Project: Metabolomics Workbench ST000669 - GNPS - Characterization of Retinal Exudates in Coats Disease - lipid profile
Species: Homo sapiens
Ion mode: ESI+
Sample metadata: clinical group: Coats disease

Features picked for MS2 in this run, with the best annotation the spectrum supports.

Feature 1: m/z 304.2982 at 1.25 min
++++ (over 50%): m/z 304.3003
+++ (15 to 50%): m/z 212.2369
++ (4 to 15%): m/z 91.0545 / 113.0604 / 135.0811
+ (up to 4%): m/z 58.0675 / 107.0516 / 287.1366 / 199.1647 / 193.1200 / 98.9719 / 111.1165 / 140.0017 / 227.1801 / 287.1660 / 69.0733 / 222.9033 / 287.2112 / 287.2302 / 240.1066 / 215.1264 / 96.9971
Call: Composition C21H38N+; not identified further. Class: Benzene and substituted derivatives. Estimated probability 0.99.
Fragment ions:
91.0545 C7H7+
111.1165 C8H15+
212.2369 C14H30N+ (loss of C7H8)
304.3003 precursor

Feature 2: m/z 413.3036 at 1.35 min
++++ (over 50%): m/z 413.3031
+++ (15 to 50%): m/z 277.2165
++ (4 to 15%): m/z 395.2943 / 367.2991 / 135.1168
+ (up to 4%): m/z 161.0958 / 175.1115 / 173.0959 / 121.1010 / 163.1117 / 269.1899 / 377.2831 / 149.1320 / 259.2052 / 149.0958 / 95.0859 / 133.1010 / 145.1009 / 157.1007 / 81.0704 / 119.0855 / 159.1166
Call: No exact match. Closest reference: a known compound, CC(CCC(=O)O)C1CCC2C3=CC=C4CC(=O)CCC4(C)C3CCC21C ([M+H]+ 371.2581), shifted by +42.0470 (+C3H6). (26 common, 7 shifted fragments) Formula C27H40O3, [M+H]+. The link is tentative.
Fragment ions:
95.0859 C7H11+
119.0855 C9H11+
121.1010 C9H13+
133.1010 C10H13+
135.1168 C10H15+
145.1009 C11H13+
149.0958 C10H13O+
149.1320 C11H17+
157.1007 C12H13+
159.1166 C12H15+
161.0958 C11H13O+
163.1117 C11H15O+
173.0959 C12H13O+
175.1115 C12H15O+
259.2052 C18H27O+
277.2165 C18H29O2+
377.2831 C27H37O+ (loss of 2 H2O)
395.2943 C27H39O2+ (loss of H2O)
413.3031 precursor

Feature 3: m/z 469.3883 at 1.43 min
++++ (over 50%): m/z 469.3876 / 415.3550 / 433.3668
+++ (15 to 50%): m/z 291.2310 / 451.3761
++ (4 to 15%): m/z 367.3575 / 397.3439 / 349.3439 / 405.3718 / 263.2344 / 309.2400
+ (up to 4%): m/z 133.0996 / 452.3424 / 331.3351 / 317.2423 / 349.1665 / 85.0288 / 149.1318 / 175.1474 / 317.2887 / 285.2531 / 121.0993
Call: Likely formula C28H52O5 ([M+H]+, ion C28H53O5+). Estimated probability 0.87.
Fragment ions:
309.2400 C19H33O3+
349.3439 C24H45O+
367.3575 C24H47O2+
397.3439 C28H45O+ (loss of H8O4)
405.3718 C27H49O2+ (loss of CH2O2 + H2O)
415.3550 C28H47O2+ (loss of 3 H2O)
433.3668 C28H49O3+ (loss of 2 H2O)
451.3761 C28H51O4+ (loss of H2O)
469.3876 precursor

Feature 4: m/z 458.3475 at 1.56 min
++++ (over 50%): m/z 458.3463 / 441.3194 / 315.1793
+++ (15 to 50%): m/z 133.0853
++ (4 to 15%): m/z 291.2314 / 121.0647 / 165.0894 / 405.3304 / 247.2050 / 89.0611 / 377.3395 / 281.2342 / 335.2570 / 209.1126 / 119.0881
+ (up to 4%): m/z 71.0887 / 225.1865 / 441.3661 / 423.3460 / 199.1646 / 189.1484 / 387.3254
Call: Likely formula C25H44O6 ([M+NH4]+, ion C25H48NO6+). Class: Benzene and substituted derivatives. Estimated probability 0.97.
Structure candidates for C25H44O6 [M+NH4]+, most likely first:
CCCCCCC(C)(C)c1ccc(OCCOCCOCCOCCOCCO)cc1 (0.50)
CCCCCCCCCc1ccc(OCCOCCOCCOCCOCCO)cc1 (0.06)
CCC(C)CCC(CC)c1ccc(OCCOCCOCCOCCOCCO)cc1 (0.04)
CCCCCC(C)(CC)c1ccc(OCCOCCOCCOCCOCCO)cc1 (0.04)
not listed (0.36)
Fragment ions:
121.0647 C8H9O+
247.2050 C17H27O+
315.1793 C16H27O6+
441.3194 C25H45O6+ (loss of NH3)
458.3463 precursor

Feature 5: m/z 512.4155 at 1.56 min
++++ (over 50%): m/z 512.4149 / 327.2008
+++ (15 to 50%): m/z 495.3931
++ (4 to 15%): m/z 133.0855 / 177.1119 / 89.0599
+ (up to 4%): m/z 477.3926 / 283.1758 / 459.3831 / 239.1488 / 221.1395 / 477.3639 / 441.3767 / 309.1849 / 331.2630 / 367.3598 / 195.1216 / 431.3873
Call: Likely formula C26H54O8 ([M+NH4]+, ion C26H58NO8+). Class: Organooxygen compounds. Estimated probability 0.97.
Structure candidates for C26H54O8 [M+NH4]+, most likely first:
Dodecylheptaglycol, CCCCCCCCCCCCOCCOCCOCCOCCOCCOCCOCCO (0.18)
CCCCCCCCCCC(C)OCCOCCOCCOCCOCCOCCOCCO (in silico) (0.07)
CCCCCCCC(CCCC)OCCOCCOCCOCCOCCOCCOCCO (0.06)
not listed (0.69)
Fragment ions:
89.0599 C4H9O2+
133.0855 C6H13O3+
177.1119 C8H17O4+
283.1758 C12H27O7+
327.2008 C14H31O8+
512.4149 precursor

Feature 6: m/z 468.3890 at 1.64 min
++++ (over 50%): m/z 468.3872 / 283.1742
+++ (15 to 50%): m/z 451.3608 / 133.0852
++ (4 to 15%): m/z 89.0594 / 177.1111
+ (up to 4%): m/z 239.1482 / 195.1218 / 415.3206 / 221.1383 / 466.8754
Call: Likely formula C24H50O7 ([M+NH4]+, ion C24H54NO7+). Class: Organooxygen compounds. Estimated probability 0.98.
Structure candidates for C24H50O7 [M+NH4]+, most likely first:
Hexaethylene glycol monododecyl ether, CCCCCCCCCCCCOCCOCCOCCOCCOCCOCCO (0.45)
CCCCCCCCCCC(C)OCCOCCOCCOCCOCCOCCO (in silico) (0.04)
CCCCCCCC(CCCC)OCCOCCOCCOCCOCCOCCO (0.03)
not listed (0.48)
Fragment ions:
239.1482 C10H23O6+
283.1742 C12H27O7+
451.3608 C24H51O7+ (loss of NH3)
468.3872 precursor

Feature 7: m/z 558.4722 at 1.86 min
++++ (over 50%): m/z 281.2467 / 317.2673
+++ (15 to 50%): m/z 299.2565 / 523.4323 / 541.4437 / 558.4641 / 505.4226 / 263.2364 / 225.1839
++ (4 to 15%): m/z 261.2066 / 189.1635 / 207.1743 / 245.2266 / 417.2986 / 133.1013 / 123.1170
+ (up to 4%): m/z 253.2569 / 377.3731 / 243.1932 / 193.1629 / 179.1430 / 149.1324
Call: Tentative composition C32H64NO6+. Estimated probability 0.89.
Fragment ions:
123.1170 C9H15+
133.1013 C10H13+
189.1635 C14H21+
207.1743 C14H23O+
225.1839 C14H25O2+
245.2266 C18H29+
261.2066 C14H29O4+
263.2364 C18H31O+
281.2467 C18H33O2+
299.2565 C18H35O3+
317.2673 C18H37O4+
505.4226 C32H57O4+ (loss of 2 H2O + NH3)
523.4323 C32H59O5+ (loss of H2O + NH3)
541.4437 C32H61O6+ (loss of NH3)

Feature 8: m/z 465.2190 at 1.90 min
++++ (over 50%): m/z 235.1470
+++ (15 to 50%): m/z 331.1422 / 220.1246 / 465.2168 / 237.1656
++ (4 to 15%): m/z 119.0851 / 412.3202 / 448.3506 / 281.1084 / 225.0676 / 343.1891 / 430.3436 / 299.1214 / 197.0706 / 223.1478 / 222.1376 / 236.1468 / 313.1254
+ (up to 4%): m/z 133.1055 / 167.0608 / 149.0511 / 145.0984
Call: No annotation.

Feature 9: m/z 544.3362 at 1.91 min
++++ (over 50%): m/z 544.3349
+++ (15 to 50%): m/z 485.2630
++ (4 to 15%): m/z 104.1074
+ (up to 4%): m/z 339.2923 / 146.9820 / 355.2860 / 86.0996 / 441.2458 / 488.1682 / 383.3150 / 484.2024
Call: Tentative: LPC 18:1 (C26H52NO7P, [M+Na]+). Class: lysophosphatidylcholine.
Fragment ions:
104.1074 C5H14NO+
146.9820 C2H5NaO4P+
485.2630 C23H43NaO7P+ (loss of C3H9N)
544.3349 precursor

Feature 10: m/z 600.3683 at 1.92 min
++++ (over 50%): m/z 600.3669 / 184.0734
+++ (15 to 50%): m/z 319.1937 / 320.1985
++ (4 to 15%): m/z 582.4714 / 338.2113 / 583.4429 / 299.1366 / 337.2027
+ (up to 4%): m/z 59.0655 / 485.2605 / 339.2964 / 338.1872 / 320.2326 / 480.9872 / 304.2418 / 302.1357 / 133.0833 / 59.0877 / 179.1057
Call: Not annotated.

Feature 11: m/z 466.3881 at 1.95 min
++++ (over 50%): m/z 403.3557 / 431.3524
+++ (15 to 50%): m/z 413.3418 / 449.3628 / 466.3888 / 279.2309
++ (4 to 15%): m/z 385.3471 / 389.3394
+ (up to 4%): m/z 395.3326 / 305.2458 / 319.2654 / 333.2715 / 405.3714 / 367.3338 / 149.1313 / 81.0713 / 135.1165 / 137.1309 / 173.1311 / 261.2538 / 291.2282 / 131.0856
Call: Composition C28H52NO4+; not identified further. Estimated probability 1.00.
Fragment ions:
279.2309 C18H31O2+
385.3471 C27H45O+ (loss of CH7NO3)
389.3394 C26H45O2+ (loss of C2H7NO2)
403.3557 C27H47O2+ (loss of CH5NO2)
413.3418 C28H45O2+ (loss of 2 H2O + NH3)
431.3524 C28H47O3+ (loss of H2O + NH3)
449.3628 C28H49O4+ (loss of NH3)
466.3888 precursor

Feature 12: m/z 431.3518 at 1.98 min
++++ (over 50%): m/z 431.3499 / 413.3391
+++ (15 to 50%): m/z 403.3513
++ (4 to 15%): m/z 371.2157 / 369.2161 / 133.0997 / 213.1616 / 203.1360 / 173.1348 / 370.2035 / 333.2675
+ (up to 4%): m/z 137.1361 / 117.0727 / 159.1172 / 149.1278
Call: Composition C28H47O3+; not identified further. Possibly formed in the source. Estimated probability 0.94.
Fragment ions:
413.3391 C28H45O2+ (loss of H2O)
431.3499 precursor

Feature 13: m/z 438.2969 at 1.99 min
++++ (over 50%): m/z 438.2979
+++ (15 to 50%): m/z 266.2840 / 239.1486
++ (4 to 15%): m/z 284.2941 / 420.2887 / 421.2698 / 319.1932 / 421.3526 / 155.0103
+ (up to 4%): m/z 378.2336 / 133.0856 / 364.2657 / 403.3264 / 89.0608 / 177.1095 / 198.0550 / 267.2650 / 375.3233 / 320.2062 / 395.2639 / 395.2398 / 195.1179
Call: [M+H]+ of LPE O-16:1, C21H44NO6P. Estimated probability 0.91.
Fragment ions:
155.0103 C3H8O5P+
266.2840 C18H36N+
284.2941 C18H38NO+
420.2887 C21H43NO5P+ (loss of H2O)
421.2698 C21H42O6P+ (loss of NH3)
438.2979 precursor

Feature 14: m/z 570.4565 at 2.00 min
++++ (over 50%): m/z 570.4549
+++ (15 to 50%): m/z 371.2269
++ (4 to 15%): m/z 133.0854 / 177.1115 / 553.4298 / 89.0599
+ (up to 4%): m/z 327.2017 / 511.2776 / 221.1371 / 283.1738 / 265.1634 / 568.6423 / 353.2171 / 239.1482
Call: Likely formula C29H60O9 ([M+NH4]+, ion C29H64NO9+). Class: Organooxygen compounds. Estimated probability 0.96.
Structure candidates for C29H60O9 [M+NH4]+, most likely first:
CCCCCCCCCCCC(C)OCCOCCOCCOCCOCCOCCOCCOCCO (0.23)
CCCCCCCCCCCCCOCCOCCOCCOCCOCCOCCOCCOCCO (0.06)
CCCCCCC(CCCCCC)OCCOCCOCCOCCOCCOCCOCCOCCO (in silico) (0.03)
not listed (0.68)
Fragment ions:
89.0599 C4H9O2+
133.0854 C6H13O3+
177.1115 C8H17O4+
327.2017 C14H31O8+
371.2269 C16H35O9+
553.4298 C29H61O9+ (loss of NH3)
570.4549 precursor

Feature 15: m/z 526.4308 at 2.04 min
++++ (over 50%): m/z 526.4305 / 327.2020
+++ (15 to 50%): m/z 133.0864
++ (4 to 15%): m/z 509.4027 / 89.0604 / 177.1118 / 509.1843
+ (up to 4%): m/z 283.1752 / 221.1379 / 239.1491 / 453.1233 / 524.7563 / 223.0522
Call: Likely formula C27H56O8 ([M+NH4]+, ion C27H60NO8+). Class: Organooxygen compounds. Estimated probability 0.92.
Fragment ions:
283.1752 C12H27O7+
327.2020 C14H31O8+
509.4027 C27H57O8+ (loss of NH3)
526.4305 precursor

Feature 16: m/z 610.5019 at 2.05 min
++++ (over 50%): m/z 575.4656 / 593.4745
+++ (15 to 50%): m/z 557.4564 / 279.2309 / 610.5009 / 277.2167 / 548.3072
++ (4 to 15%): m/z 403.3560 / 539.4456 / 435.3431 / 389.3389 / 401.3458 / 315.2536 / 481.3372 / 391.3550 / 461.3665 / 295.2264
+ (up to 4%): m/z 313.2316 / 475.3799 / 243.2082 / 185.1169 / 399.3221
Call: Likely formula C36H64O6 ([M+NH4]+, ion C36H68NO6+). Estimated probability 0.97.
Fragment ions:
277.2167 C18H29O2+
279.2309 C18H31O2+
295.2264 C18H31O3+
315.2536 C18H35O4+
389.3389 C26H45O2+
391.3550 C26H47O2+
403.3560 C27H47O2+
435.3431 C27H47O4+
539.4456 C36H59O3+ (loss of H9NO3)
557.4564 C36H61O4+ (loss of 2 H2O + NH3)
575.4656 C36H63O5+ (loss of H2O + NH3)
593.4745 C36H65O6+ (loss of NH3)
610.5009 precursor

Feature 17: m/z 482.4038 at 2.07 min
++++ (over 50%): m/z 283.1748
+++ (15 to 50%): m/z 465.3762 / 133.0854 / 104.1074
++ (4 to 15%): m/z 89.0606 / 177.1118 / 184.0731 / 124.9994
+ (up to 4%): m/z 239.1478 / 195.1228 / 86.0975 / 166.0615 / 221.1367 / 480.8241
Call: Composition C25H56NO7+; not identified further. Class: Organooxygen compounds. Estimated probability 0.98.
Fragment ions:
283.1748 C12H27O7+
465.3762 C25H53O7+ (loss of NH3)

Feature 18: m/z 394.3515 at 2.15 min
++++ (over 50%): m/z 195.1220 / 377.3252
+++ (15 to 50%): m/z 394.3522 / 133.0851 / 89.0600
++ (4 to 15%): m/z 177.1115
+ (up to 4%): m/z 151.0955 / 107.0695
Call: Likely formula C21H44O5 ([M+NH4]+, ion C21H48NO5+). Class: Organooxygen compounds. Estimated probability 0.95.
Structure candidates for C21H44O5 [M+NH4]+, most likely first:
2-[2-[2-(2-tridecoxyethoxy)ethoxy]ethoxy]ethanol, CCCCCCCCCCCCCOCCOCCOCCOCCO (0.26)
2-[2-[2-[2-(11-methyldodecoxy)ethoxy]ethoxy]ethoxy]ethanol, CC(C)CCCCCCCCCCOCCOCCOCCOCCO (0.03)
not listed (0.71)
Fragment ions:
195.1220 C8H19O5+
377.3252 C21H45O5+ (loss of NH3)
394.3522 precursor

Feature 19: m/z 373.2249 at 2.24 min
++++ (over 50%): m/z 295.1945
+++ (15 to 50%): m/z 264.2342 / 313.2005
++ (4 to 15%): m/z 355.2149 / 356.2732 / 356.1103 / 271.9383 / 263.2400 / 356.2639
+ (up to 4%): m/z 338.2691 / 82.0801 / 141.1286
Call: Not annotated.

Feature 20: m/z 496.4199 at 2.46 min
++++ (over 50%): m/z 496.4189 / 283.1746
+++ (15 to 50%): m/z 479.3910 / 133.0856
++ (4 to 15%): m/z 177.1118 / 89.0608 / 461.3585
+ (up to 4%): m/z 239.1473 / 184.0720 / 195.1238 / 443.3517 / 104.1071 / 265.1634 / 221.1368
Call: Likely formula C26H54O7 ([M+NH4]+, ion C26H58NO7+). Class: Organooxygen compounds. Estimated probability 0.99.
Structure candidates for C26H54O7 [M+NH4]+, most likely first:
3,6,9,12,15,18-Hexaoxadotriacontan-1-ol, CCCCCCCCCCCCCCOCCOCCOCCOCCOCCOCCO (0.30)
CCCCCCCCCCCCC(C)OCCOCCOCCOCCOCCOCCO (in silico) (0.07)
not listed (0.63)
Fragment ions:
283.1746 C12H27O7+
479.3910 C26H55O7+ (loss of NH3)
496.4189 precursor

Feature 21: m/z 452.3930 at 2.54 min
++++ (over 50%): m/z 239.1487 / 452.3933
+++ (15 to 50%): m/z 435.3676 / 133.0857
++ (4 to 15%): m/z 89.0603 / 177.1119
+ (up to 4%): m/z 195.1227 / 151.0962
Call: Likely formula C24H50O6 ([M+NH4]+, ion C24H54NO6+). Class: Organooxygen compounds. Estimated probability 0.98.
Structure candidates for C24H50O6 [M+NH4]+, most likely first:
CCCCCCCCCCCCCCOCCOCCOCCOCCOCCO (0.43)
CCCCCCCCCCCCC(C)OCCOCCOCCOCCOCCO (in silico) (0.05)
not listed (0.52)
Fragment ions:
239.1487 C10H23O6+
435.3676 C24H51O6+ (loss of NH3)
452.3933 precursor

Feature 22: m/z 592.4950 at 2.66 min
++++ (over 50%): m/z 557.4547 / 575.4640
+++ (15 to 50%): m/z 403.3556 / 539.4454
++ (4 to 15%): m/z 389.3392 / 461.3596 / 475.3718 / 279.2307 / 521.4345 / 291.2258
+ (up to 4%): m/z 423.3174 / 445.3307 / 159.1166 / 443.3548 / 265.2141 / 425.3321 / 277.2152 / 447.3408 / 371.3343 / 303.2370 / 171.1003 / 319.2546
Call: Likely formula C36H62O5 ([M+NH4]+, ion C36H66NO5+). Estimated probability 0.92.
Fragment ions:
279.2307 C18H31O2+
389.3392 C26H45O2+
403.3556 C27H47O2+
461.3596 C29H49O4+
521.4345 C36H57O2+ (loss of H9NO3)
539.4454 C36H59O3+ (loss of 2 H2O + NH3)
557.4547 C36H61O4+ (loss of H2O + NH3)
575.4640 C36H63O5+ (loss of NH3)

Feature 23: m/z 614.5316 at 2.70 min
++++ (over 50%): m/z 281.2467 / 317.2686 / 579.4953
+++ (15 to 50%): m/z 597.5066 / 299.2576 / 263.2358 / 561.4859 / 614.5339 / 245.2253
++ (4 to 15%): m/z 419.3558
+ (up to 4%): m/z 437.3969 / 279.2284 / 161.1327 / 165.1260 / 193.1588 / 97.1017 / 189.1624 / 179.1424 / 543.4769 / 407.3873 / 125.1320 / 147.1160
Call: Likely formula C36H68O6 ([M+NH4]+, ion C36H72NO6+). Estimated probability 0.91.
Fragment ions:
245.2253 C18H29+
263.2358 C18H31O+
281.2467 C18H33O2+
299.2576 C18H35O3+
317.2686 C18H37O4+
561.4859 C36H65O4+ (loss of 2 H2O + NH3)
579.4953 C36H67O5+ (loss of H2O + NH3)
597.5066 C36H69O6+ (loss of NH3)
614.5339 precursor

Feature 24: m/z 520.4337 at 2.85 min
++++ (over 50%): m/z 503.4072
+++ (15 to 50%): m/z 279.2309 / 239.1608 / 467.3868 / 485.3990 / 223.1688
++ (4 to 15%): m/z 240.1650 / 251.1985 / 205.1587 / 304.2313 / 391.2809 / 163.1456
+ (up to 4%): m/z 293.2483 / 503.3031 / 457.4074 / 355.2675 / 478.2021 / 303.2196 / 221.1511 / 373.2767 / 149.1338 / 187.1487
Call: Formula only (level 4): C32H54O4, [M+NH4]+.
Fragment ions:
205.1587 C14H21O+
223.1688 C14H23O2+
251.1985 C16H27O2+
279.2309 C18H31O2+
391.2809 C24H39O4+
467.3868 C32H51O2+ (loss of 2 H2O + NH3)
485.3990 C32H53O3+ (loss of H2O + NH3)
503.4072 C32H55O4+ (loss of NH3)

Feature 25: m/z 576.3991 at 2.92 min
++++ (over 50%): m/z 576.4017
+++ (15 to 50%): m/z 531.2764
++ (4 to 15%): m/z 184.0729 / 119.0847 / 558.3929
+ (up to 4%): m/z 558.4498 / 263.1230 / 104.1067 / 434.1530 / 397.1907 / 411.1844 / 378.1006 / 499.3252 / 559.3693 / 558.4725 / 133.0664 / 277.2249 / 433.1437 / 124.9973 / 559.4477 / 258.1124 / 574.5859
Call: LPC 22:2, C30H58NO7P, [M+H]+; lysophosphatidylcholine by its class-specific fragments.
Fragment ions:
104.1067 C5H14NO+
119.0847 C9H11+
184.0729 C5H15NO4P+
558.3929 C30H57NO6P+ (loss of H2O)
576.4017 precursor
